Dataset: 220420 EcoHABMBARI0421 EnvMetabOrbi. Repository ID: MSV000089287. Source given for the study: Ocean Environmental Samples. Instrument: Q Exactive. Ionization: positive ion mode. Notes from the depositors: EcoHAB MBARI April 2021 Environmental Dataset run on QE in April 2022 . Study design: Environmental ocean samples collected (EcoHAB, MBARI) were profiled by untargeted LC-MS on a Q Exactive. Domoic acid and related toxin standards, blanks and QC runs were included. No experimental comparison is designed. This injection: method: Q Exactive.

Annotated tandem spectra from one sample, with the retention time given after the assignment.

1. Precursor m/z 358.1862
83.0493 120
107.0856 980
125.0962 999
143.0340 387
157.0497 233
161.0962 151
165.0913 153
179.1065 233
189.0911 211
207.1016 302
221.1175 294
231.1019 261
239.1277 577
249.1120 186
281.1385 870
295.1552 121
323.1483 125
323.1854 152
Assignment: Ion C17H28NO7+, likely [M+NH4]+ of C17H24O7; structure open. (p = 0.99). It comes off at 7.2 min.
Assigned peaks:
  83.0493 = C5H7O+
  107.0856 = C8H11+
  125.0962 = C8H13O+
  143.0340 = C6H7O4+
  157.0497 = C7H9O4+
  161.0962 = C11H13O+
  165.0913 = C10H13O2+
  179.1065 = C11H15O2+
  189.0911 = C12H13O2+
  207.1016 = C12H15O3+
  221.1175 = C13H17O3+
  231.1019 = C14H15O3+
  239.1277 = C13H19O4+
  249.1120 = C14H17O4+
  281.1385 = C15H21O5+
  295.1552 = C16H23O5+
  323.1483 = C17H23O6+

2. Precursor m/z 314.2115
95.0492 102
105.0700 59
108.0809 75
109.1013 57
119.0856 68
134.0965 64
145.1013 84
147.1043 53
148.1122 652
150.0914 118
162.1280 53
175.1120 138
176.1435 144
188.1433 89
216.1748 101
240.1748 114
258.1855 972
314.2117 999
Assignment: Composition C20H28NO2+; not identified further. (p = 0.90). It comes off at 7.2 min.
Assigned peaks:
  95.0492 = C6H7O+
  105.0700 = C8H9+
  108.0809 = C7H10N+
  109.1013 = C8H13+
  119.0856 = C9H11+
  134.0965 = C9H12N+
  145.1013 = C11H13+
  148.1122 = C10H14N+
  150.0914 = C9H12NO+
  162.1280 = C11H16N+
  175.1120 = C12H15O+
  176.1435 = C12H18N+
  188.1433 = C13H18N+
  216.1748 = C15H22N+
  240.1748 = C17H22N+
  258.1855 = C17H24NO+
  314.2117 = precursor

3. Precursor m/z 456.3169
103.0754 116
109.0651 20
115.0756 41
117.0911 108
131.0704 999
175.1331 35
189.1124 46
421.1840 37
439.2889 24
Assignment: Ion C21H46NO9+, likely [M+NH4]+ of C21H42O9; structure open. Likely class: Organooxygen compounds. (p = 0.95). It comes off at 7.0 min.
Assigned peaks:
  103.0754 = C5H11O2+
  115.0756 = C6H11O2+
  117.0911 = C6H13O2+
  131.0704 = C6H11O3+
  189.1124 = C9H17O4+
Possible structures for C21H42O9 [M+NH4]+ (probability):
  19% CC(O)COC(C)COC(C)COC(C)COC(C)COC(C)COC(C)C(=O)O (in silico)
  8% CC(O)COC(C)COC(C)COC(C)COC(C)COC(C)COCCC(=O)O
  73% other

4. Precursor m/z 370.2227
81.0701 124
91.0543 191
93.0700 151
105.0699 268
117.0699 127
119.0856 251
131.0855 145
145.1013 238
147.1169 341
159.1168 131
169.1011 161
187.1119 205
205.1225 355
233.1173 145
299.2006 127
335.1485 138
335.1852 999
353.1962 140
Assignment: Ion C19H32NO6+, likely [M+NH4]+ of C19H28O6; structure open. (p = 0.99). It comes off at 7.3 min.
Assigned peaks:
  81.0701 = C6H9+
  91.0543 = C7H7+
  93.0700 = C7H9+
  105.0699 = C8H9+
  117.0699 = C9H9+
  119.0856 = C9H11+
  131.0855 = C10H11+
  145.1013 = C11H13+
  147.1169 = C11H15+
  159.1168 = C12H15+
  169.1011 = C13H13+
  187.1119 = C13H15O+
  205.1225 = C13H17O2+
  335.1852 = C19H27O5+
  353.1962 = C19H29O6+

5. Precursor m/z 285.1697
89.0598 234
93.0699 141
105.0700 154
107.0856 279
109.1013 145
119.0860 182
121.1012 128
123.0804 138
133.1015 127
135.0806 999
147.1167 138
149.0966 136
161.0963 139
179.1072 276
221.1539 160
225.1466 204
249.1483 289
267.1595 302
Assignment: Composition C15H25O5+; not identified further. (p = 1.00). It comes off at 7.0 min.
Assigned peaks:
  89.0598 = C4H9O2+
  93.0699 = C7H9+
  105.0700 = C8H9+
  107.0856 = C8H11+
  109.1013 = C8H13+
  119.0860 = C9H11+
  121.1012 = C9H13+
  123.0804 = C8H11O+
  133.1015 = C10H13+
  135.0806 = C9H11O+
  147.1167 = C11H15+
  149.0966 = C10H13O+
  179.1072 = C11H15O2+
  221.1539 = C14H21O2+
  249.1483 = C15H21O3+
  267.1595 = C15H23O4+

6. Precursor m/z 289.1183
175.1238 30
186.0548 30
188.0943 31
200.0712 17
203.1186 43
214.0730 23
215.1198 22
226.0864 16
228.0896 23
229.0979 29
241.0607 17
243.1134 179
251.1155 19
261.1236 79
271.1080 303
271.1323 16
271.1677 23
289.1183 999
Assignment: Ion C15H17N2O4+, likely [M+H]+ of C15H16N2O4; structure open. (p = 0.97). It comes off at 7.5 min.
Assigned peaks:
  175.1238 = C11H15N2+
  186.0548 = C11H8NO2+
  188.0943 = C11H12N2O+•
  200.0712 = C12H10NO2+
  203.1186 = C12H15N2O+
  226.0864 = C14H12NO2+
  229.0979 = C13H13N2O2+
  241.0607 = C13H9N2O3+
  243.1134 = C14H15N2O2+
  261.1236 = C14H17N2O3+
  271.1080 = C15H15N2O3+
  289.1183 = precursor

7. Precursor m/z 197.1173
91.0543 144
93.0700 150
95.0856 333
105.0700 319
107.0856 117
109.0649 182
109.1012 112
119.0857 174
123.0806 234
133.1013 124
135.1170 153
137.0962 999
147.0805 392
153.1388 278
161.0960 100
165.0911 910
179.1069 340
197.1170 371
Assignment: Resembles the [M+H]+ spectrum of Methyl jasmonate (CCC=CCC1C(=O)CCC1CC(=O)OC, m/z 225.1485); the precursor differs by -C2H4. Likely C11H16O3, observed as [M+H]+. The scaffold is a hypothesis. It comes off at 7.6 min.
Assigned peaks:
  91.0543 = C7H7+
  93.0700 = C7H9+
  95.0856 = C7H11+
  105.0700 = C8H9+
  107.0856 = C8H11+
  109.0649 = C7H9O+
  109.1012 = C8H13+
  119.0857 = C9H11+
  123.0806 = C8H11O+
  133.1013 = C10H13+
  137.0962 = C9H13O+
  147.0805 = C10H11O+
  161.0960 = C11H13O+
  165.0911 = C10H13O2+
  179.1069 = C11H15O2+
  197.1170 = precursor

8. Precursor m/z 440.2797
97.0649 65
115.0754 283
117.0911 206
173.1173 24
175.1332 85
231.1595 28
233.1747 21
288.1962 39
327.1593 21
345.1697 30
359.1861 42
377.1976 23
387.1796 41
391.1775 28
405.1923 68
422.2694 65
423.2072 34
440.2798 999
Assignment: Precursor ion composition C27H38NO4+; no structure assigned. It comes off at 7.1 min.
Assigned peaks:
  97.0649 = C6H9O+
  115.0754 = C6H11O2+
  117.0911 = C6H13O2+
  173.1173 = C9H17O3+
  175.1332 = C9H19O3+
  231.1595 = C12H23O4+
  233.1747 = C12H25O4+
  288.1962 = C18H26NO2+
  327.1593 = C20H23O4+
  422.2694 = C27H36NO3+
  440.2798 = precursor

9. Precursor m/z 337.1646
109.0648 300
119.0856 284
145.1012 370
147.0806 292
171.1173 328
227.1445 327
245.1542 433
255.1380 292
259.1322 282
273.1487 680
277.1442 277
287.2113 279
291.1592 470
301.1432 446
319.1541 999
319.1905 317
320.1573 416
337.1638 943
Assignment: Tentative composition C18H25O6+. This ion alone may not settle the call. (p = 0.89). It comes off at 6.7 min.
Assigned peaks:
  109.0648 = C7H9O+
  119.0856 = C9H11+
  145.1012 = C11H13+
  147.0806 = C10H11O+
  171.1173 = C13H15+
  245.1542 = C16H21O2+
  255.1380 = C17H19O2+
  259.1322 = C16H19O3+
  273.1487 = C17H21O3+
  277.1442 = C16H21O4+
  291.1592 = C17H23O4+
  301.1432 = C18H21O4+
  319.1541 = C18H23O5+
  337.1638 = precursor

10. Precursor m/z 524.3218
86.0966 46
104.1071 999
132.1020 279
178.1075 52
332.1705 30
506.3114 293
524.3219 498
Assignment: Tentative composition C28H46NO8+. (p = 0.84). It comes off at 7.6 min.
Assigned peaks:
  86.0966 = C5H12N+
  104.1071 = C5H14NO+
  132.1020 = C6H14NO2+
  178.1075 = C7H16NO4+
  506.3114 = C28H44NO7+
  524.3219 = precursor

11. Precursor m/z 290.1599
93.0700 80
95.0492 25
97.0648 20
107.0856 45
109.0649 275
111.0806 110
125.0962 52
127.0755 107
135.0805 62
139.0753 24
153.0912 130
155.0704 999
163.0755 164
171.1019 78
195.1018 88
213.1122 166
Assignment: Composition C13H24NO6+; not identified further. (p = 1.00). It comes off at 7.1 min.
Assigned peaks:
  93.0700 = C7H9+
  107.0856 = C8H11+
  109.0649 = C7H9O+
  111.0806 = C7H11O+
  125.0962 = C8H13O+
  127.0755 = C7H11O2+
  135.0805 = C9H11O+
  153.0912 = C9H13O2+
  155.0704 = C8H11O3+
  163.0755 = C10H11O2+
  171.1019 = C9H15O3+
  195.1018 = C11H15O3+
  213.1122 = C11H17O4+

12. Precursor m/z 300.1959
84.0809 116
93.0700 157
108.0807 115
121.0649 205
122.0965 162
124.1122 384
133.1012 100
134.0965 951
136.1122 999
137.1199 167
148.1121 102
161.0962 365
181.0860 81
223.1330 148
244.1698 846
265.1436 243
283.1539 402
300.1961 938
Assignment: Composition C19H26NO2+; not identified further. (p = 0.93). It comes off at 6.8 min.
Assigned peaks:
  84.0809 = C5H10N+
  93.0700 = C7H9+
  108.0807 = C7H10N+
  121.0649 = C8H9O+
  122.0965 = C8H12N+
  124.1122 = C8H14N+
  133.1012 = C10H13+
  134.0965 = C9H12N+
  136.1122 = C9H14N+
  148.1121 = C10H14N+
  161.0962 = C11H13O+
  244.1698 = C16H22NO+
  300.1961 = precursor

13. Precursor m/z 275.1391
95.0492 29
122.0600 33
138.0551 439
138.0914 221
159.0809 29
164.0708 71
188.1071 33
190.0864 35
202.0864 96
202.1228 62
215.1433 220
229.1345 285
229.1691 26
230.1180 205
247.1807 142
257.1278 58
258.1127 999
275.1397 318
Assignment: Ion C15H19N2O3+, likely [M+H]+ of C15H18N2O3; structure open. (p = 0.83). It comes off at 7.2 min.
Assigned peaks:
  138.0551 = C7H8NO2+
  138.0914 = C8H12NO+
  164.0708 = C9H10NO2+
  202.0864 = C12H12NO2+
  202.1228 = C13H16NO+
  229.1345 = C14H17N2O+
  230.1180 = C14H16NO2+
  257.1278 = C15H17N2O2+
  258.1127 = C15H16NO3+
  275.1397 = precursor

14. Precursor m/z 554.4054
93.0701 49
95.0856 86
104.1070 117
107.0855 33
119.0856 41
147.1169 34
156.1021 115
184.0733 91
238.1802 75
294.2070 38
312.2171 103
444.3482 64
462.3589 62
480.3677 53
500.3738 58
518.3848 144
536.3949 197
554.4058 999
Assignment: Ion C31H56NO7+; neutral C31H55NO7, RDBE 5; structure open. It comes off at 7.9 min.
Assigned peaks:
  93.0701 = C7H9+
  95.0856 = C7H11+
  104.1070 = C5H14NO+
  107.0855 = C8H11+
  119.0856 = C9H11+
  147.1169 = C11H15+
  156.1021 = C8H14NO2+
  184.0733 = C9H12O4+•
  238.1802 = C14H24NO2+
  294.2070 = C17H28NO3+
  312.2171 = C17H30NO4+
  444.3482 = C28H46NO3+
  462.3589 = C28H48NO4+
  480.3677 = C28H50NO5+
  500.3738 = C31H50NO4+
  518.3848 = C31H52NO5+
  536.3949 = C31H54NO6+
  554.4058 = precursor

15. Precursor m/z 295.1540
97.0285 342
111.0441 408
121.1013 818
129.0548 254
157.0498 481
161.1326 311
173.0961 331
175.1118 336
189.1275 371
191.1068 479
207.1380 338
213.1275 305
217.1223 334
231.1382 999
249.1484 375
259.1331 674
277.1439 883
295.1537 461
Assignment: Ion C16H23O5+, likely [M+H]+ of C16H22O5; structure open. (p = 0.95). It comes off at 6.8 min.
Assigned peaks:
  97.0285 = C5H5O2+
  111.0441 = C6H7O2+
  121.1013 = C9H13+
  129.0548 = C6H9O3+
  157.0498 = C7H9O4+
  161.1326 = C12H17+
  173.0961 = C12H13O+
  175.1118 = C12H15O+
  189.1275 = C13H17O+
  191.1068 = C12H15O2+
  207.1380 = C13H19O2+
  213.1275 = C15H17O+
  217.1223 = C14H17O2+
  231.1382 = C15H19O2+
  249.1484 = C15H21O3+
  259.1331 = C16H19O3+
  277.1439 = C16H21O4+
  295.1537 = precursor

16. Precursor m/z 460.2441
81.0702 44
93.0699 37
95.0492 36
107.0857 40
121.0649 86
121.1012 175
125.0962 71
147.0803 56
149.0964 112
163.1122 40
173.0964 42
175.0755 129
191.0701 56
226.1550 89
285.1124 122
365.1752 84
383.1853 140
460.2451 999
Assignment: Ion C24H34N3O6+; neutral C24H33N3O6, RDBE 10; structure open. It comes off at 6.7 min.
Assigned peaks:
  81.0702 = C6H9+
  93.0699 = C7H9+
  95.0492 = C6H7O+
  107.0857 = C8H11+
  121.0649 = C8H9O+
  121.1012 = C9H13+
  125.0962 = C8H13O+
  147.0803 = C10H11O+
  149.0964 = C10H13O+
  163.1122 = C11H15O+
  173.0964 = C12H13O+
  175.0755 = C11H11O2+
  191.0701 = C11H11O3+
  226.1550 = C11H20N3O2+
  285.1124 = C17H17O4+
  365.1752 = C23H25O4+
  383.1853 = C23H27O5+
  460.2451 = precursor

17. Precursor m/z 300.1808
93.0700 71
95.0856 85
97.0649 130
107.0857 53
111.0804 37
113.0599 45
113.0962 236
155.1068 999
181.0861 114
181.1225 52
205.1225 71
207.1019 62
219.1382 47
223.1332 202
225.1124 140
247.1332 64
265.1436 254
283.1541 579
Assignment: Ion C15H26NO5+, likely [M+NH4]+ of C15H22O5; structure open. (p = 0.99). It comes off at 6.5 min.
Assigned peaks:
  93.0700 = C7H9+
  95.0856 = C7H11+
  97.0649 = C6H9O+
  107.0857 = C8H11+
  113.0599 = C6H9O2+
  113.0962 = C7H13O+
  155.1068 = C9H15O2+
  181.0861 = C10H13O3+
  181.1225 = C11H17O2+
  205.1225 = C13H17O2+
  207.1019 = C12H15O3+
  219.1382 = C14H19O2+
  223.1332 = C13H19O3+
  225.1124 = C12H17O4+
  247.1332 = C15H19O3+
  265.1436 = C15H21O4+
  283.1541 = C15H23O5+

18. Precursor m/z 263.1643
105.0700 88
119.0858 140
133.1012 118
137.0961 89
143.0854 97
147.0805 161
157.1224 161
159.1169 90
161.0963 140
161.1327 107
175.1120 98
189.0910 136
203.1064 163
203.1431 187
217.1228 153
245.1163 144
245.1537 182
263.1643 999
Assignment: Composition C16H23O3+; not identified further. (p = 1.00). It comes off at 7.9 min.
Assigned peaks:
  105.0700 = C8H9+
  119.0858 = C9H11+
  133.1012 = C10H13+
  137.0961 = C9H13O+
  143.0854 = C11H11+
  147.0805 = C10H11O+
  157.1224 = C9H17O2+
  159.1169 = C12H15+
  161.0963 = C11H13O+
  161.1327 = C12H17+
  175.1120 = C12H15O+
  189.0910 = C12H13O2+
  203.1064 = C13H15O2+
  203.1431 = C14H19O+
  217.1228 = C14H17O2+
  245.1537 = C16H21O2+
  263.1643 = precursor

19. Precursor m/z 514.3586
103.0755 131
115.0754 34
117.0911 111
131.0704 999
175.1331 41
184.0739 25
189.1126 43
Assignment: Ion C24H52NO10+, likely [M+NH4]+ of C24H48O10; structure open. Likely class: Organooxygen compounds. (p = 0.98). It comes off at 7.7 min.
Assigned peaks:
  103.0755 = C5H11O2+
  117.0911 = C6H13O2+
  131.0704 = C6H11O3+
  175.1331 = C9H19O3+
  189.1126 = C9H17O4+
Possible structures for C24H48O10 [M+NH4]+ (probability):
  13% CC(O)COC(C)COC(C)COC(C)COC(C)COC(C)COC(C)COC(C)C(=O)O (in silico)
  10% CC(O)COC(C)COC(C)COC(C)COC(C)COC(C)COC(C)COCCC(=O)O
  4% CC(O)COC(C)COC(C)COC(C)C(=O)OC(C)COC(C)COC(C)COC(C)CO
  73% other

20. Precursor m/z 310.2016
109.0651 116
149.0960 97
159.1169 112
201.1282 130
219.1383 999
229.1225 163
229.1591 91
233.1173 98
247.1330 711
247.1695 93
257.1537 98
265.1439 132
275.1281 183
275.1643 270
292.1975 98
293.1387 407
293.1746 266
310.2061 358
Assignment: Ion C17H28NO4+, likely [M+NH4]+ of C17H24O4; structure open. (p = 0.98). It comes off at 7.4 min.
Assigned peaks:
  109.0651 = C7H9O+
  149.0960 = C10H13O+
  159.1169 = C12H15+
  201.1282 = C14H17O+
  219.1383 = C14H19O2+
  229.1225 = C15H17O2+
  229.1591 = C16H21O+
  233.1173 = C14H17O3+
  247.1330 = C15H19O3+
  247.1695 = C16H23O2+
  257.1537 = C17H21O2+
  265.1439 = C15H21O4+
  275.1643 = C17H23O3+
  293.1746 = C17H25O4+

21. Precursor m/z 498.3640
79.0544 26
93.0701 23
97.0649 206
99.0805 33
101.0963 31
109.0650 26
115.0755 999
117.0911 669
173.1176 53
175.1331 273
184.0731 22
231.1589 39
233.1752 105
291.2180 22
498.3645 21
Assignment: Ion C24H52NO9+, likely [M+NH4]+ of C24H48O9; structure open. (p = 0.91). It comes off at 7.9 min.
Assigned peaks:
  97.0649 = C6H9O+
  115.0755 = C6H11O2+
  117.0911 = C6H13O2+
  173.1176 = C9H17O3+
  175.1331 = C9H19O3+
  233.1752 = C12H25O4+
  498.3645 = precursor

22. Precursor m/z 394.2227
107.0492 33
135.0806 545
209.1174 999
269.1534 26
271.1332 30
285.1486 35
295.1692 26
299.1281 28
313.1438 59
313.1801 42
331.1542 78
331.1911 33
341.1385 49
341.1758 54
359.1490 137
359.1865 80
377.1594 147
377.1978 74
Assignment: [M+NH4]+ of C21H28O6: Bisphenol A bis(2,3-dihydroxypropyl) ether, CC(C)(c1ccc(OCC(O)CO)cc1)c1ccc(OCC(O)CO)cc1, or an isomer much like it. Likely class: Benzene and substituted derivatives. (p = 0.90). It comes off at 6.5 min.
Assigned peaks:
  135.0806 = C9H11O+
  209.1174 = C12H17O3+
  313.1438 = C19H21O4+
  313.1801 = C20H25O3+
  331.1542 = C19H23O5+
  341.1758 = C21H25O4+
  359.1865 = C21H27O5+
Possible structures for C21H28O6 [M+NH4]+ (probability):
  45% Bisphenol A bis(2,3-dihydroxypropyl) ether, CC(C)(c1ccc(OCC(O)CO)cc1)c1ccc(OCC(O)CO)cc1
  55% other

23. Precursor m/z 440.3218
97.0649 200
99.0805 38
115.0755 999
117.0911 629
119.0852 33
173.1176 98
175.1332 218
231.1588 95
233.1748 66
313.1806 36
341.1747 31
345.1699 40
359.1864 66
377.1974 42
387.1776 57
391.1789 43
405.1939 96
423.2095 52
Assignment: Ion C21H46NO8+, likely [M+NH4]+ of C21H42O8; structure open. Likely class: Organooxygen compounds. (p = 0.95). It comes off at 7.1 min.
Assigned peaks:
  97.0649 = C6H9O+
  115.0755 = C6H11O2+
  117.0911 = C6H13O2+
  173.1176 = C9H17O3+
  175.1332 = C9H19O3+
  231.1588 = C12H23O4+
  233.1748 = C12H25O4+

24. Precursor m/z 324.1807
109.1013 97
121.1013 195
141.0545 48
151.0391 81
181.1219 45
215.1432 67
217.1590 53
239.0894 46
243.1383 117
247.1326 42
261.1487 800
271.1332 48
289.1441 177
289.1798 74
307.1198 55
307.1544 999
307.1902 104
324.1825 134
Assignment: Ion C17H26NO5+, likely [M+NH4]+ of C17H22O5; structure open. (p = 0.97). It comes off at 6.8 min.
Assigned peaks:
  109.1013 = C8H13+
  121.1013 = C9H13+
  141.0545 = C7H9O3+
  151.0391 = C8H7O3+
  181.1219 = C11H17O2+
  215.1432 = C15H19O+
  217.1590 = C15H21O+
  243.1383 = C16H19O2+
  247.1326 = C15H19O3+
  261.1487 = C16H21O3+
  271.1332 = C17H19O3+
  289.1441 = C17H21O4+
  307.1544 = C17H23O5+
  324.1825 = precursor

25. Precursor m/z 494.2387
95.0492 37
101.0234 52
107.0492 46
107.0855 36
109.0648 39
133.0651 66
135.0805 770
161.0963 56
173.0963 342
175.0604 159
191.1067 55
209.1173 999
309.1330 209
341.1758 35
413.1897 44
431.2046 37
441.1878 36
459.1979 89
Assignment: Ion C25H36NO9+, likely [M+NH4]+ of C25H32O9; structure open. Likely class: Benzene and substituted derivatives. (p = 0.99). It comes off at 7.2 min.
Assigned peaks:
  101.0234 = C4H5O3+
  107.0492 = C7H7O+
  133.0651 = C9H9O+
  135.0805 = C9H11O+
  161.0963 = C11H13O+
  173.0963 = C12H13O+
  175.0604 = C7H11O5+
  191.1067 = C12H15O2+
  209.1173 = C12H17O3+
  309.1330 = C16H21O6+

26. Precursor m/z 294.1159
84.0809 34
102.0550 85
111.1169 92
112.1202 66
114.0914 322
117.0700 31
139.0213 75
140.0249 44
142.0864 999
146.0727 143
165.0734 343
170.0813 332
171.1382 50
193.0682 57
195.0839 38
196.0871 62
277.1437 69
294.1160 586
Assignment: Ion C15H20NO3S+, likely [M+H]+ of C15H19NO3S; structure open. (p = 0.97). It comes off at 7.1 min.
Assigned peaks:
  102.0550 = C4H8NO2+
  111.1169 = C8H15+
  114.0914 = C6H12NO+
  139.0213 = C7H7OS+
  142.0864 = C7H12NO2+
  146.0727 = C10H10O+•
  165.0734 = C10H13S+
  170.0813 = C8H12NO3+
  193.0682 = C11H13OS+
  294.1160 = precursor

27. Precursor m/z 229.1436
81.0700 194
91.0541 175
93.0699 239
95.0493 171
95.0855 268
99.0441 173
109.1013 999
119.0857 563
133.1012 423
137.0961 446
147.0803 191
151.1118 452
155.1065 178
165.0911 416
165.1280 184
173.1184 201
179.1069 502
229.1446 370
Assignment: Ion C12H21O4+, likely [M+H]+ of C12H20O4; structure open. (p = 0.79). It comes off at 6.5 min.
Assigned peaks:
  81.0700 = C6H9+
  91.0541 = C7H7+
  93.0699 = C7H9+
  95.0493 = C6H7O+
  95.0855 = C7H11+
  99.0441 = C5H7O2+
  109.1013 = C8H13+
  119.0857 = C9H11+
  133.1012 = C10H13+
  137.0961 = C9H13O+
  147.0803 = C10H11O+
  151.1118 = C10H15O+
  155.1065 = C9H15O2+
  165.0911 = C10H13O2+
  165.1280 = C11H17O+
  179.1069 = C11H15O2+
  229.1446 = precursor

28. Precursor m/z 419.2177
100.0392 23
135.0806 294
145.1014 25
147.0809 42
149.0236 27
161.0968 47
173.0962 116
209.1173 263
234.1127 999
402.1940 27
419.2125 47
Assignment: Ion C22H31N2O6+, likely [M+NH4]+ of C22H27NO6; structure open. Likely class: Benzene and substituted derivatives. (p = 0.97). It comes off at 7.2 min.
Assigned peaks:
  135.0806 = C9H11O+
  147.0809 = C10H11O+
  161.0968 = C11H13O+
  173.0962 = C12H13O+
  209.1173 = C12H17O3+
  234.1127 = C13H16NO3+
Possible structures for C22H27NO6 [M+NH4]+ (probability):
  19% CC(C)(c1ccc(OCC(O)CO)cc1)c1ccc(OCC2CNC(=O)O2)cc1 (in silico)
  81% other

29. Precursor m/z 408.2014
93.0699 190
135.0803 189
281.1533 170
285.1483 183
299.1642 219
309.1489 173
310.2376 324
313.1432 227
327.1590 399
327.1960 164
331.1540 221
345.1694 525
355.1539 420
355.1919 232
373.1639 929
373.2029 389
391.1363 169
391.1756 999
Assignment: Ion C21H30NO7+, likely [M+NH4]+ of C21H26O7; structure open. (p = 0.91). It comes off at 6.7 min.
Assigned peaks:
  93.0699 = C7H9+
  135.0803 = C9H11O+
  281.1533 = C19H21O2+
  285.1483 = C18H21O3+
  299.1642 = C19H23O3+
  309.1489 = C20H21O3+
  313.1432 = C19H21O4+
  327.1590 = C20H23O4+
  331.1540 = C19H23O5+
  345.1694 = C20H25O5+
  355.1539 = C21H23O5+
  373.1639 = C21H25O6+
  391.1756 = C21H27O7+
